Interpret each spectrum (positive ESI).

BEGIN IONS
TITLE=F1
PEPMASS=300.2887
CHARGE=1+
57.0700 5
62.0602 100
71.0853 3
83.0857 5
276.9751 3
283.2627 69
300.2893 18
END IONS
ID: NAE 16:0, C18H37NO2, [M+H]+; N-acylethanolamine by its class-specific fragments. RT = 13.7 min.
Fragment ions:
  m/z 57.0700 C4H9+
  m/z 62.0602 C2H8NO+
  m/z 83.0857 C6H11+
  m/z 283.2627 C18H35O2+
  m/z 300.2893 precursor

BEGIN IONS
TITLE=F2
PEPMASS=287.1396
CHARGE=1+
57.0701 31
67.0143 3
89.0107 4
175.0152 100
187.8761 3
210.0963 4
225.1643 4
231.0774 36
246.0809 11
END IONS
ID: Ion C14H24O4P+, likely [M+H]+ of C14H23O4P; structure open. RT = 13.6 min.
Fragment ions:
  m/z 57.0701 C4H9+
  m/z 175.0152 C6H8O4P+
  m/z 231.0774 C10H16O4P+
Structure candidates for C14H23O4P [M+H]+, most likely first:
  (2,4-ditert-butylphenyl) dihydrogen phosphate, CC(C)(C)c1ccc(OP(=O)(O)O)c(C(C)(C)C)c1 0.33
  (3,5-ditert-butylphenyl) dihydrogen phosphate, CC(C)(C)c1cc(OP(=O)(O)O)cc(C(C)(C)C)c1 0.05
  something else 0.62

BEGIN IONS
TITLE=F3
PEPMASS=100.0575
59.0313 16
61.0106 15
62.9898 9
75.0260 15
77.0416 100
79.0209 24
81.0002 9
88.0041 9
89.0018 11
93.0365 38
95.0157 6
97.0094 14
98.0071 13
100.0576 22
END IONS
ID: Unknown. RT = 13.6 min

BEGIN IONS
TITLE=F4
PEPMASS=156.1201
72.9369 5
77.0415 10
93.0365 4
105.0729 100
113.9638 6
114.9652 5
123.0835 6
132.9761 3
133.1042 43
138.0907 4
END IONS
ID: No confident match or formula. RT = 12.7 min

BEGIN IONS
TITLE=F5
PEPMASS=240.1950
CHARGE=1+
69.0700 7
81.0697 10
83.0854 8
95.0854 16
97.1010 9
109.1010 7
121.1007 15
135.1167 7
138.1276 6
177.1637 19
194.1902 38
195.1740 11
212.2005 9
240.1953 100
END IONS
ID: Ion formula C14H26NO2+; adduct and structure open. RT = 13.4 min.
Fragment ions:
  m/z 69.0700 C5H9+
  m/z 81.0697 C6H9+
  m/z 83.0854 C6H11+
  m/z 95.0854 C7H11+
  m/z 97.1010 C7H13+
  m/z 109.1010 C8H13+
  m/z 121.1007 C9H13+
  m/z 135.1167 C10H15+
  m/z 138.1276 C9H16N+
  m/z 177.1637 C13H21+
  m/z 194.1902 C13H24N+
  m/z 195.1740 C13H23O+
  m/z 212.2005 C13H26NO+
  m/z 240.1953 precursor
Structure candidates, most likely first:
  14-amino-14-oxotetradecanoic acid, NC(=O)CCCCCCCCCCCCC(=O)O as [M+H-H2O]+ (in silico) 0.11
  azacyclopentadecane-2,15-dione, O=C1CCCCCCCCCCCCC(=O)N1 as [M+H]+ 0.09
  13-cyanotridecanoic acid, N#CCCCCCCCCCCCCC(=O)O as [M+H]+ 0.05
  something else 0.75

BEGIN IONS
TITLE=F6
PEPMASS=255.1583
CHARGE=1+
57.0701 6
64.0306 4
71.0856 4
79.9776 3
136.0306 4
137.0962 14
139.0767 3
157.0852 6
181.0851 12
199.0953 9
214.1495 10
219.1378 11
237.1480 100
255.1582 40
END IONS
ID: Ion C14H23O4+, likely [M+H]+ of C14H22O4; structure open. RT = 13.6 min.
Fragment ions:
  m/z 57.0701 C4H9+
  m/z 71.0856 C5H11+
  m/z 137.0962 C9H13O+
  m/z 157.0852 C8H13O3+
  m/z 181.0851 C10H13O3+
  m/z 199.0953 C10H15O4+
  m/z 219.1378 C14H19O2+
  m/z 237.1480 C14H21O3+
  m/z 255.1582 precursor
Structure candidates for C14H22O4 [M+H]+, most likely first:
  CC(C)CCC(=O)C1=C(O)C(CC(C)C)OC1=O 0.10
  CC(C)CCC1OC(=O)C(C(=O)CC(C)C)=C1O 0.10
  something else 0.80

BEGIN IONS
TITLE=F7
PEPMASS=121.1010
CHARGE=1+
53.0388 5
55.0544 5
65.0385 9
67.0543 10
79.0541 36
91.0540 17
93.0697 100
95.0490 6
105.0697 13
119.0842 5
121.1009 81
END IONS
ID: Ion formula C9H13+; adduct and structure open. RT = 13.6 min.
Fragment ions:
  m/z 53.0388 C4H5+
  m/z 55.0544 C4H7+
  m/z 65.0385 C5H5+
  m/z 67.0543 C5H7+
  m/z 79.0541 C6H7+
  m/z 91.0540 C7H7+
  m/z 93.0697 C7H9+
  m/z 105.0697 C8H9+
  m/z 121.1009 precursor

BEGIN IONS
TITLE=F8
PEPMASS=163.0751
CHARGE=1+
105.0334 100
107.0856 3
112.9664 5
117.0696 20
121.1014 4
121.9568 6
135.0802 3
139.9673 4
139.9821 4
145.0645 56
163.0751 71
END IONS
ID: Ion C10H11O2+, likely [M+H]+ of C10H10O2; structure open. RT = 13.4 min.
Fragment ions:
  m/z 105.0334 C7H5O+
  m/z 117.0696 C9H9+
  m/z 145.0645 C10H9O+
  m/z 163.0751 precursor
Structure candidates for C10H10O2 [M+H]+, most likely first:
  Benzoylacetone, CC(=O)CC(=O)c1ccccc1 0.06
  4-oxo-4-phenylbutanal, O=CCCC(=O)c1ccccc1 0.03
  Allyl benzoate, C=CCOC(=O)c1ccccc1 0.03
  something else 0.88

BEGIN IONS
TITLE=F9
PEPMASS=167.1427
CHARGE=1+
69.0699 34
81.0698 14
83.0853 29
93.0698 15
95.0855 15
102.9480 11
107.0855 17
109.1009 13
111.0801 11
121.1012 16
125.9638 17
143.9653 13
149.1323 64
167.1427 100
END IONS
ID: Ion formula C11H19O+; adduct and structure open. RT = 13.7 min.
Fragment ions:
  m/z 69.0699 C5H9+
  m/z 81.0698 C6H9+
  m/z 83.0853 C6H11+
  m/z 93.0698 C7H9+
  m/z 95.0855 C7H11+
  m/z 107.0855 C8H11+
  m/z 109.1009 C8H13+
  m/z 111.0801 C7H11O+
  m/z 121.1012 C9H13+
  m/z 149.1323 C11H17+
  m/z 167.1427 precursor

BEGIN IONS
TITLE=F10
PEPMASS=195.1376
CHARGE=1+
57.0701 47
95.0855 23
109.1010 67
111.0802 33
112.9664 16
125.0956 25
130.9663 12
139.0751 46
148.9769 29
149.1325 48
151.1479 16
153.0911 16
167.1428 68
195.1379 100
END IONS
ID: Ion formula C12H19O2+; adduct and structure open. RT = 14.0 min.
Fragment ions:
  m/z 57.0701 C4H9+
  m/z 95.0855 C7H11+
  m/z 109.1010 C8H13+
  m/z 111.0802 C7H11O+
  m/z 125.0956 C8H13O+
  m/z 139.0751 C8H11O2+
  m/z 149.1325 C11H17+
  m/z 151.1479 C11H19+
  m/z 153.0911 C9H13O2+
  m/z 167.1428 C11H19O+
  m/z 195.1379 precursor

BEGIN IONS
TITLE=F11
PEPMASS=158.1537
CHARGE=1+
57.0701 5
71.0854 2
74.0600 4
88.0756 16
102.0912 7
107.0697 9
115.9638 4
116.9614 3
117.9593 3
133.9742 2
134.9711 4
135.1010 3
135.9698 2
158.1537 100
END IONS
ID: Ion formula C9H20NO+; adduct and structure open. Possibly formed in the source. RT = 13.6 min.
Fragment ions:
  m/z 57.0701 C4H9+
  m/z 71.0854 C5H11+
  m/z 74.0600 C3H8NO+
  m/z 88.0756 C4H10NO+
  m/z 102.0912 C5H12NO+
  m/z 158.1537 precursor

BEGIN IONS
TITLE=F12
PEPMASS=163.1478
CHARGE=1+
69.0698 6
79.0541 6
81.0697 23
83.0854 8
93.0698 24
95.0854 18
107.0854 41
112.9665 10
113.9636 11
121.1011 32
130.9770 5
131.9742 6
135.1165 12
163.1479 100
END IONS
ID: Ion formula C12H19+; adduct and structure open. RT = 14.0 min.
Fragment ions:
  m/z 69.0698 C5H9+
  m/z 79.0541 C6H7+
  m/z 81.0697 C6H9+
  m/z 83.0854 C6H11+
  m/z 93.0698 C7H9+
  m/z 95.0854 C7H11+
  m/z 107.0854 C8H11+
  m/z 121.1011 C9H13+
  m/z 135.1165 C10H15+
  m/z 163.1479 precursor

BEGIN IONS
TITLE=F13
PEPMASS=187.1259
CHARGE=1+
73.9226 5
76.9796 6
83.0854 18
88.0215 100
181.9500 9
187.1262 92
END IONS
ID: Ion C9H19N2S+, likely [M+H]+ of C9H18N2S; structure open. RT = 12.3 min.
Fragment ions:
  m/z 83.0854 C6H11+
  m/z 88.0215 C3H6NS+
  m/z 187.1262 precursor
Structure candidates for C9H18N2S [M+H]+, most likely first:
  3-cyclohexyl-1,1-dimethylthiourea, CN(C)C(=S)NC1CCCCC1 0.24
  N,4-diethyl-4-methyl-1,3-thiazinan-2-imine, CCN=C1NC(C)(CC)CCS1 0.04
  something else 0.72

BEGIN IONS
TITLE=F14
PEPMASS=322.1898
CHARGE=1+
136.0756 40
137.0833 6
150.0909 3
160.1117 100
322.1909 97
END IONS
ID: Ion formula C20H24N3O+; adduct and structure open. RT = 13.1 min.
Fragment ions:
  m/z 136.0756 C8H10NO+
  m/z 160.1117 C11H14N+
  m/z 322.1909 precursor

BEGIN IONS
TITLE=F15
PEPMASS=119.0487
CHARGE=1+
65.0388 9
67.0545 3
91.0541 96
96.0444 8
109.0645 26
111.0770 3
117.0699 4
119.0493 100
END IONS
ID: Ion formula C8H7O+; adduct and structure open. RT = 13.2 min.
Fragment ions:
  m/z 65.0388 C5H5+
  m/z 91.0541 C7H7+
  m/z 119.0493 precursor

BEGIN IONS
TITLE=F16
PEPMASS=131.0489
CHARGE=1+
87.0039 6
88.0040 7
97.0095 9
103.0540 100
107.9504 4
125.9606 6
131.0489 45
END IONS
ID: Ion formula C9H7O+; adduct and structure open. RT = 12.7 min.
Fragment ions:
  m/z 103.0540 C8H7+
  m/z 131.0489 precursor

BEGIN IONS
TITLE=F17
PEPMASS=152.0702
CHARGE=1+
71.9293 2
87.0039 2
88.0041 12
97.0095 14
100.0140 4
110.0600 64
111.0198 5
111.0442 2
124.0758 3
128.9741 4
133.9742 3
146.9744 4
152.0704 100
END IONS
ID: Best structure, with high confidence: Acetaminophen, CC(=O)Nc1ccc(O)cc1 (C8H9NO2, [M+H]+). RT = 13.5 min.
Fragment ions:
  m/z 110.0600 C6H8NO+
  m/z 124.0758 C7H10NO+
  m/z 152.0704 precursor
Structure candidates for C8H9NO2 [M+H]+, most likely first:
  Acetaminophen, CC(=O)Nc1ccc(O)cc1 0.93
  something else 0.07

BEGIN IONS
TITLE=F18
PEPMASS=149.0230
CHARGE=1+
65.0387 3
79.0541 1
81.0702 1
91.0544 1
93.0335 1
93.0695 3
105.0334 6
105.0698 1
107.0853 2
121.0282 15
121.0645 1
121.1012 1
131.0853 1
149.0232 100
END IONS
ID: Ion formula C8H5O3+; adduct and structure open. RT = 13.9 min.
Fragment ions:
  m/z 65.0387 C5H5+
  m/z 93.0335 C6H5O+
  m/z 105.0334 C7H5O+
  m/z 121.0282 C7H5O2+
  m/z 149.0232 precursor

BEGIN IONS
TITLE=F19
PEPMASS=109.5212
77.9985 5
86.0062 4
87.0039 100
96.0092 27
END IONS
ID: Unknown. RT = 13.8 min

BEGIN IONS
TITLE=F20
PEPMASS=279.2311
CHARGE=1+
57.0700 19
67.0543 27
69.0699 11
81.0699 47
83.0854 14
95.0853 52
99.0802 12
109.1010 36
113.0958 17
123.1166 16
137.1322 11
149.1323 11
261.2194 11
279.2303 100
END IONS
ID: Ion formula C18H31O2+; adduct and structure open. Class: Fatty Acyls. RT = 13.8 min.
Fragment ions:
  m/z 57.0700 C4H9+
  m/z 67.0543 C5H7+
  m/z 69.0699 C5H9+
  m/z 81.0699 C6H9+
  m/z 83.0854 C6H11+
  m/z 95.0853 C7H11+
  m/z 99.0802 C6H11O+
  m/z 109.1010 C8H13+
  m/z 113.0958 C7H13O+
  m/z 123.1166 C9H15+
  m/z 137.1322 C10H17+
  m/z 149.1323 C11H17+
  m/z 279.2303 precursor

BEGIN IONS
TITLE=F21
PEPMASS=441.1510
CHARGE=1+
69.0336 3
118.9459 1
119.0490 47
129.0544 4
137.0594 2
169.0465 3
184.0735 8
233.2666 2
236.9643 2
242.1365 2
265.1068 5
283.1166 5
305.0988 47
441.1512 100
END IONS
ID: Ion C22H26NaO8+, likely [M+Na]+ of C22H26O8; structure open. Class: Benzene and substituted derivatives. RT = 13.5 min.
Fragment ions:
  m/z 69.0336 C4H5O+
  m/z 119.0490 C8H7O+
  m/z 129.0544 C6H9O3+
  m/z 137.0594 C8H9O2+
  m/z 169.0465 C6H10NaO4+
  m/z 184.0735 C9H12O4+•
  m/z 265.1068 C14H17O5+
  m/z 283.1166 C14H19O6+
  m/z 305.0988 C14H18NaO6+
  m/z 441.1512 precursor

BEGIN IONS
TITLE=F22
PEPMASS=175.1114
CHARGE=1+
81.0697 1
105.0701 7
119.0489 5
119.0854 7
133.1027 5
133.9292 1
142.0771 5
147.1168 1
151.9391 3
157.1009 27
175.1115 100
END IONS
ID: Ion formula C12H15O+; adduct and structure open. RT = 13.9 min.
Fragment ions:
  m/z 81.0697 C6H9+
  m/z 105.0701 C8H9+
  m/z 119.0489 C8H7O+
  m/z 119.0854 C9H11+
  m/z 142.0771 C11H10+•
  m/z 147.1168 C11H15+
  m/z 157.1009 C12H13+
  m/z 175.1115 precursor

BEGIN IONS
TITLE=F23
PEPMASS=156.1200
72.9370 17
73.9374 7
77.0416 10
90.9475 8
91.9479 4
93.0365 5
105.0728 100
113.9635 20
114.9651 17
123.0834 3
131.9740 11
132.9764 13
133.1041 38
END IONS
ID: Not annotated. RT = 13.5 min

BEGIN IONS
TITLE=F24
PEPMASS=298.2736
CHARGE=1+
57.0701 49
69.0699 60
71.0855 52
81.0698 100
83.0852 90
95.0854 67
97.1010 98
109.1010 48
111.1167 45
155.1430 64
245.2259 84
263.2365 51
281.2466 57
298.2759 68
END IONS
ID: Ion formula C18H36NO2+; adduct and structure open. RT = 14.1 min.
Fragment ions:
  m/z 57.0701 C4H9+
  m/z 69.0699 C5H9+
  m/z 71.0855 C5H11+
  m/z 81.0698 C6H9+
  m/z 83.0852 C6H11+
  m/z 95.0854 C7H11+
  m/z 97.1010 C7H13+
  m/z 109.1010 C8H13+
  m/z 111.1167 C8H15+
  m/z 155.1430 C10H19O+
  m/z 245.2259 C18H29+
  m/z 263.2365 C18H31O+
  m/z 281.2466 C18H33O2+
  m/z 298.2759 precursor

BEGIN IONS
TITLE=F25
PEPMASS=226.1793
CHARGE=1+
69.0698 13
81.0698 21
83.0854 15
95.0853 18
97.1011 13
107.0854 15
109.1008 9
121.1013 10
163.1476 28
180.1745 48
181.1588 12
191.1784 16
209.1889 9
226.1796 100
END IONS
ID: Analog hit: FA 13:1;O2 | [M+H-H2O]+ | delta -0.9840 | +HN -O. (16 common, 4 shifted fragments) Ion formula C13H24NO2+. The scaffold is a hypothesis. RT = 13.7 min.
Fragment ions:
  m/z 69.0698 C5H9+
  m/z 81.0698 C6H9+
  m/z 83.0854 C6H11+
  m/z 95.0853 C7H11+
  m/z 97.1011 C7H13+
  m/z 107.0854 C8H11+
  m/z 109.1008 C8H13+
  m/z 121.1013 C9H13+
  m/z 163.1476 C12H19+
  m/z 180.1745 C12H22N+
  m/z 181.1588 C12H21O+
  m/z 226.1796 precursor

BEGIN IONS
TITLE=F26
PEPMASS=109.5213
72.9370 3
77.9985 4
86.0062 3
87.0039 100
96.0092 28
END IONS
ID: Unknown. RT = 13.5 min

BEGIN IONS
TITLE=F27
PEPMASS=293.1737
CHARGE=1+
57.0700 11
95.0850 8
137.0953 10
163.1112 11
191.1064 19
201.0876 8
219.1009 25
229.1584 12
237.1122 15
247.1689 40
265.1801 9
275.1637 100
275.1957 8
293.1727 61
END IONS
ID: Ion formula C17H25O4+; adduct and structure open. RT = 13.8 min.
Fragment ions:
  m/z 57.0700 C4H9+
  m/z 95.0850 C7H11+
  m/z 137.0953 C9H13O+
  m/z 163.1112 C11H15O+
  m/z 191.1064 C12H15O2+
  m/z 219.1009 C13H15O3+
  m/z 229.1584 C16H21O+
  m/z 237.1122 C13H17O4+
  m/z 247.1689 C16H23O2+
  m/z 265.1801 C16H25O3+
  m/z 275.1637 C17H23O3+
  m/z 293.1727 precursor

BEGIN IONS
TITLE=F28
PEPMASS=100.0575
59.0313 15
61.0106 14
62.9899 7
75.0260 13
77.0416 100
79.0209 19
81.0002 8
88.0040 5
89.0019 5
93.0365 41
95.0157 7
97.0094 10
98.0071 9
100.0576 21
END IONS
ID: No confident match or formula. RT = 13.7 min

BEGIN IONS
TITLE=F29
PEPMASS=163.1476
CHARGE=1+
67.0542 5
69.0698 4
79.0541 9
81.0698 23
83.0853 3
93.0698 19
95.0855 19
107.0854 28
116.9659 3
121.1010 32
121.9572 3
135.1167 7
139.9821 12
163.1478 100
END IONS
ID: Ion formula C12H19+; adduct and structure open. RT = 13.0 min.
Fragment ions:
  m/z 67.0542 C5H7+
  m/z 69.0698 C5H9+
  m/z 79.0541 C6H7+
  m/z 81.0698 C6H9+
  m/z 83.0853 C6H11+
  m/z 93.0698 C7H9+
  m/z 95.0855 C7H11+
  m/z 107.0854 C8H11+
  m/z 121.1010 C9H13+
  m/z 135.1167 C10H15+
  m/z 163.1478 precursor

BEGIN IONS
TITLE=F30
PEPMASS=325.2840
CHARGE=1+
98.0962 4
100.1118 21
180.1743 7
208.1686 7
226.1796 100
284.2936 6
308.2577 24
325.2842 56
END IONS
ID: Ion formula C19H37N2O2+; adduct and structure open. RT = 13.8 min.
Fragment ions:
  m/z 100.1118 C6H14N+
  m/z 180.1743 C12H22N+
  m/z 208.1686 C13H22NO+
  m/z 226.1796 C13H24NO2+
  m/z 308.2577 C19H34NO2+
  m/z 325.2842 precursor

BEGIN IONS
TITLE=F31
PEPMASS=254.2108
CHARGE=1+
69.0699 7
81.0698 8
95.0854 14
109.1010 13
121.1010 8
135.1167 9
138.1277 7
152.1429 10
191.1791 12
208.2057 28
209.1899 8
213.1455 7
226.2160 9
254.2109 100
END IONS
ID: Ion formula C15H28NO2+; adduct and structure open. RT = 13.7 min.
Fragment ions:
  m/z 69.0699 C5H9+
  m/z 81.0698 C6H9+
  m/z 95.0854 C7H11+
  m/z 109.1010 C8H13+
  m/z 121.1010 C9H13+
  m/z 135.1167 C10H15+
  m/z 138.1277 C9H16N+
  m/z 152.1429 C10H18N+
  m/z 191.1791 C14H23+
  m/z 208.2057 C14H26N+
  m/z 209.1899 C14H25O+
  m/z 226.2160 C14H28NO+
  m/z 254.2109 precursor

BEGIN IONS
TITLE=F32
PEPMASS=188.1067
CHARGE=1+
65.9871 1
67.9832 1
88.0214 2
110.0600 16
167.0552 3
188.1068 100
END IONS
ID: Ion C12H14NO+, likely [M+H]+ of C12H13NO; structure open. RT = 13.9 min.
Fragment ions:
  m/z 110.0600 C6H8NO+
  m/z 188.1068 precursor

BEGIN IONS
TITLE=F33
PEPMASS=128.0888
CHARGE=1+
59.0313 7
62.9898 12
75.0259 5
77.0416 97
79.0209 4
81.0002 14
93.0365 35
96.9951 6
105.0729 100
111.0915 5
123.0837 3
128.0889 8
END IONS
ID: Not annotated. RT = 13.9 min

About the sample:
Species: Homo sapiens
Material: saliva
Method: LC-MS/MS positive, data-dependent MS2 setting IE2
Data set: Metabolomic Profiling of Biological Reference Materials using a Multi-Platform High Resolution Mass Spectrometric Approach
Keywords: Metabolomics, Biofluid
Repository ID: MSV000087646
